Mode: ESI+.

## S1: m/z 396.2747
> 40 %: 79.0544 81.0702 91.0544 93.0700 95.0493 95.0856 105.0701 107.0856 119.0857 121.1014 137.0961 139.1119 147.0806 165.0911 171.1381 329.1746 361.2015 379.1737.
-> Ion C22H38NO5+, likely [M+NH4]+ of C22H34O5; structure open. Retention 8.7 min.
Peak assignments: 79.0544 = C6H7+; 81.0702 = C6H9+; 91.0544 = C7H7+; 93.0700 = C7H9+; 95.0493 = C6H7O+; 95.0856 = C7H11+; 105.0701 = C8H9+; 107.0856 = C8H11+; 119.0857 = C9H11+; 121.1014 = C9H13+; 137.0961 = C9H13O+; 139.1119 = C9H15O+; 147.0806 = C10H11O+; 165.0911 = C10H13O2+; 171.1381 = C10H19O2+

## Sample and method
Source given for the study: Ocean Environmental Samples
MS platform: Q Exactive
Method: Q Exactive
Study: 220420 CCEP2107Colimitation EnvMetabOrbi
